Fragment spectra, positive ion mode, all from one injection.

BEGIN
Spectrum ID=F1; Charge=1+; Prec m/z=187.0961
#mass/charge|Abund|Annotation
93.0721|24.8|
95.0853|37.6|C7H11+
105.0698|17.0|C8H9+
123.0802|100.0|C8H11O+
125.1047|10.5|
141.0901|26.9|C8H13O2+
145.1029|10.2|
150.9734|9.5|
151.0760|23.2|C9H11O2+
153.0902|12.6|
159.0044|12.0|
160.0731|13.2|
169.0860|81.0|C9H13O3+
169.1178|11.2|
170.0867|23.8|
170.1176|15.9|
171.0937|15.5|
187.0970|60.4|C9H15O4+ precursor
END
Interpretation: Composition C9H15O4+; not identified further. Elutes at 165 s.

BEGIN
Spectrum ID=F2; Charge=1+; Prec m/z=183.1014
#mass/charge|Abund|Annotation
81.0694|2.8|C6H9+
93.0681|6.9|
95.0841|3.2|
97.0655|5.1|C6H9O+
99.0434|6.5|C5H7O2+
109.1018|3.8|C8H13+
119.0849|3.5|C9H11+
123.0815|4.9|C8H11O+
125.0588|14.1|C7H9O2+
137.0585|2.9|
137.0978|10.3|
139.0347|2.8|
141.0917|4.0|C8H13O2+
155.1055|9.2|C9H15O2+
156.0757|3.2|
165.0911|29.9|C10H13O2+
167.1059|4.7|
183.1018|100.0|C10H15O3+ precursor
END
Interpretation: C10H15O3+; most likely C10H14O3 as [M+H]+. No structure assigned. Elutes at 146 s.

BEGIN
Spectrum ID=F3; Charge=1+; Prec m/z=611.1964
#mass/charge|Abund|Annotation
85.0291|4.6|C4H5O2+
129.0541|12.5|C6H9O3+
147.0641|5.4|C6H11O4+
153.0177|10.6|C7H5O4+
177.0537|10.3|C10H9O3+
179.0334|4.6|C9H7O4+
195.0279|5.3|C9H7O5+
263.0532|4.7|C13H11O6+
301.0701|12.1|
303.0865|100.0|C16H15O6+
304.0890|15.5|
345.0970|7.3|C18H17O7+
369.0913|4.6|
431.1327|4.6|C22H23O9+
449.1437|7.4|C22H25O10+
465.1380|11.3|C22H25O11+
END
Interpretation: Formula C28H34O15, ion [M+H]+. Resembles Hesperidin (COc1ccc(C2CC(=O)c3c(O)cc(OC4OC(COC5OC(C)C(O)C(O)C5O)C(O)C(O)C4O)cc3O2)cc1O) but not peak for peak; possibly an isomer. The spectrum does not separate it from Neohesperidin (COc1ccc(C2CC(=O)c3c(O)cc(OC4OC(CO)C(O)C(O)C4OC4OC(C)C(O)C(O)C4O)cc3O2)cc1O). Class: Phenylpropanoids and polyketides / Flavonoids. Elutes at 200 s.

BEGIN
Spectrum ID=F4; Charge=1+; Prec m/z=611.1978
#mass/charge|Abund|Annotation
129.0531|31.6|
153.0148|27.5|
177.0538|27.3|C10H9O3+
220.0697|17.8|
238.0791|18.2|C19H10+•
265.1111|15.9|
283.1216|15.2|
303.0493|24.5|C15H11O7+
303.0870|100.0|C16H15O6+
304.0909|22.3|
307.1126|36.4|C23H15O+
325.1618|32.9|
339.1765|14.9|C25H23O+
351.1707|15.9|
353.1942|16.6|C19H29O6+
367.1754|18.6|C19H27O7+
367.2117|17.1|C20H31O6+
465.1383|22.6|C22H25O11+
END
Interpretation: [M+H]+ of C28H34O15: Hesperidin, COc1ccc(C2CC(=O)c3c(O)cc(OC4OC(COC5OC(C)C(O)C(O)C5O)C(O)C(O)C4O)cc3O2)cc1O, or an isomer much like it. Elutes at 181 s.
Structure candidates for C28H34O15 [M+H]+, most likely first: Hesperidin, COc1ccc(C2CC(=O)c3c(O)cc(OC4OC(COC5OC(C)C(O)C(O)C5O)C(O)C(O)C4O)cc3O2)cc1O, p=0.45 | Neohesperidin, COc1ccc(C2CC(=O)c3c(O)cc(OC4OC(CO)C(O)C(O)C4OC4OC(C)C(O)C(O)C4O)cc3O2)cc1O, p=0.07 | COc1ccc(C=CC(=O)c2c(O)cc(OC3OC(CO)C(O)C(O)C3OC3OC(C)C(O)C(O)C3O)cc2O)cc1O, p=0.06 | Clematin, COc1cc(C2CC(=O)c3c(O)cc(OC4OC(COC5OC(C)C(O)C(O)C5O)C(O)C(O)C4O)cc3O2)ccc1O, p=0.06 | COc1ccc(C2CC(=O)c3c(O)cc(O)cc3O2)cc1OC1OC(COC2OC(C)C(O)C(O)C2O)C(O)C(O)C1O, p=0.06 | none of these, p=0.30

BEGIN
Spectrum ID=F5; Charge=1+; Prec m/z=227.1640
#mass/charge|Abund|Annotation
91.0508|15.1|
99.0436|36.1|C5H7O2+
99.0816|20.0|
109.1018|24.5|C8H13+
123.0800|32.1|C8H11O+
127.1107|47.1|C8H15O+
135.0857|16.5|
149.1313|18.2|
151.0770|13.5|
151.1102|57.6|
167.1019|13.5|
167.1423|18.2|C11H19O+
169.0858|14.7|C9H13O3+
191.1419|30.5|C13H19O+
209.1196|18.1|
209.1537|100.0|C13H21O2+
210.1560|24.4|
227.1628|61.8|C13H23O3+ precursor
END
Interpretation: C13H23O3+; most likely C13H22O3 as [M+H]+. No structure assigned. Elutes at 181 s.

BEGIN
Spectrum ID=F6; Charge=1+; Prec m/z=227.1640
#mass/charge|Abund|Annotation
99.0446|20.8|C5H7O2+
99.0795|15.6|C6H11O+
107.0847|11.3|C8H11+
109.1003|24.2|C8H13+
111.0870|14.1|
121.1003|16.8|C9H13+
123.0792|41.3|
127.1116|49.8|C8H15O+
139.1119|11.7|C9H15O+
151.1123|35.0|C10H15O+
153.0923|11.4|
173.1311|12.6|
191.1413|29.9|
209.1168|12.3|
209.1528|100.0|C13H21O2+
210.1557|33.3|
211.1352|12.3|
227.1642|51.6|C13H23O3+ precursor
END
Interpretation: C13H23O3+; most likely C13H22O3 as [M+H]+. No structure assigned. Elutes at 183 s.

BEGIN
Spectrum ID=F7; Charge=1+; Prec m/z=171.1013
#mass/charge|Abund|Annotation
83.0854|26.9|C6H11+
87.0494|12.9|
97.1007|41.7|C7H13+
101.0970|11.3|C6H13O+
107.0844|18.8|C8H11+
108.0839|10.4|
109.1032|9.5|
124.0196|12.5|
125.0954|100.0|C8H13O+
126.0999|12.5|
135.0824|28.5|
141.1475|10.0|
150.0659|11.5|
151.0710|9.5|
152.0329|10.4|
153.0892|17.2|
163.0736|9.5|
171.1031|46.3|C9H15O3+ precursor
END
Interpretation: Composition C9H15O3+; not identified further. Elutes at 188 s.

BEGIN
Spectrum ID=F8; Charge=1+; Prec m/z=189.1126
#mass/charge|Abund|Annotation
83.0860|6.6|C6H11+
97.1022|21.4|C7H13+
101.0965|4.3|C6H13O+
107.0845|5.4|C8H11+
119.1077|4.4|C6H15O2+
125.0960|40.5|C8H13O+
135.0803|4.5|C9H11O+
143.1080|7.7|
147.1060|5.3|
149.9637|5.2|
153.0902|13.5|C9H13O2+
171.1013|100.0|C9H15O3+
172.1055|14.0|
189.1118|50.6|C9H17O4+ precursor
END
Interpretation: Tentative: Azelaic acid (C9H16O4, [M+H]+), O=C(O)CCCCCCCC(=O)O, or a close isomer. Shorthand FA 9:1;O2. Class: Lipids and lipid-like molecules / Fatty Acyls. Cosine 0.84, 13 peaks. Elutes at 196 s.

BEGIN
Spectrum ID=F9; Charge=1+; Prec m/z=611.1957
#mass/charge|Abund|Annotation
129.0545|9.4|C6H9O3+
147.0667|17.0|
153.0165|17.9|
177.0524|17.0|
267.1598|20.4|C15H23O4+
289.0717|12.0|C15H13O6+
303.0499|22.6|C15H11O7+
303.0858|100.0|C16H15O6+
304.0861|30.8|C23H12O+•
310.1424|9.5|
321.1247|9.1|
325.1646|8.9|C17H25O6+
349.1665|10.0|C19H25O6+
351.1411|9.4|
367.1736|16.0|C19H27O7+
367.2073|14.5|
369.2244|14.8|
449.1438|11.1|C22H25O10+
END
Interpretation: [M+H]+ of C28H34O15: Hesperidin, COc1ccc(C2CC(=O)c3c(O)cc(OC4OC(COC5OC(C)C(O)C(O)C5O)C(O)C(O)C4O)cc3O2)cc1O, or an isomer much like it. Elutes at 185 s.
Structure candidates for C28H34O15 [M+H]+, most likely first: Neohesperidin, COc1ccc(C2CC(=O)c3c(O)cc(OC4OC(CO)C(O)C(O)C4OC4OC(C)C(O)C(O)C4O)cc3O2)cc1O, p=0.29 | Hesperidin, COc1ccc(C2CC(=O)c3c(O)cc(OC4OC(COC5OC(C)C(O)C(O)C5O)C(O)C(O)C4O)cc3O2)cc1O, p=0.11 | COc1cc(C2CC(=O)c3c(O)cc(OC4OC(CO)C(O)C(O)C4OC4OC(C)C(O)C(O)C4O)cc3O2)ccc1O, p=0.07 | Clematin, COc1cc(C2CC(=O)c3c(O)cc(OC4OC(COC5OC(C)C(O)C(O)C5O)C(O)C(O)C4O)cc3O2)ccc1O, p=0.04 | COc1cc(O)cc(C2CC(=O)c3c(O)cc(OC4OC(CO)C(O)C(O)C4OC4OC(C)C(O)C(O)C4O)cc3O2)c1, p=0.04 | none of these, p=0.45

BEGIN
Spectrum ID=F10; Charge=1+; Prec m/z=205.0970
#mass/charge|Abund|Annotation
87.0479|5.8|
95.9160|5.2|
118.0666|5.5|
127.0719|5.1|
144.0794|8.0|
145.0966|5.4|
146.0599|36.7|C9H8NO+
151.1181|5.2|
151.1474|5.0|
159.0920|16.5|C10H11N2+
165.0913|5.8|C10H13O2+
170.0893|5.6|
171.0136|5.5|
187.1001|7.6|
188.0707|100.0|C11H10NO2+
189.0738|18.8|
194.0730|5.6|
205.0975|23.2|C11H13N2O2+ precursor
END
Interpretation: Composition C11H13N2O2+; not identified further. Elutes at 75 s.
Structure candidates for C11H12N2O2 [M+H]+, most likely first: Tryptophan, NC(Cc1c[nH]c2ccccc12)C(=O)O, p=0.24 | 2-(1H-indol-3-ylmethylamino)acetic acid, O=C(O)CNCc1c[nH]c2ccccc12, p=0.04 | none of these, p=0.72

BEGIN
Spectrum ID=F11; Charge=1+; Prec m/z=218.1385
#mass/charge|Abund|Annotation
95.0823|9.1|
99.0451|22.6|C5H7O2+
125.0909|10.2|
137.0992|8.7|
139.0558|10.1|
144.0803|12.5|
145.0863|14.3|C7H13O3+
147.0832|9.1|
151.1153|9.3|
155.1040|17.2|
160.0693|9.8|
165.0920|22.9|C10H13O2+
183.1016|100.0|C10H15O3+
185.1152|12.9|
195.1264|12.5|
200.1095|9.3|
201.1089|28.1|
201.1514|9.0|
END
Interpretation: Composition C10H20NO4+; not identified further. Elutes at 144 s.

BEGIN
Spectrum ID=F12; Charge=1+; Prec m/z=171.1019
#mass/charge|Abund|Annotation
81.0693|4.0|C6H9+
83.0864|16.4|C6H11+
97.1016|69.3|C7H13+
98.1063|4.5|
101.0968|4.1|C6H13O+
107.0862|11.2|C8H11+
125.0965|100.0|C8H13O+
126.0998|9.3|
135.0817|5.4|
143.1071|7.1|C8H15O2+
153.0925|17.6|
155.1066|11.3|
171.1019|31.5|C9H15O3+ precursor
END
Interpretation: Composition C9H15O3+; not identified further. Elutes at 200 s.

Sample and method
Species: Homo sapiens
Instrument: maXis
Material: skin of right hand
Dataset: Amazon urbanization skin and environmental samples
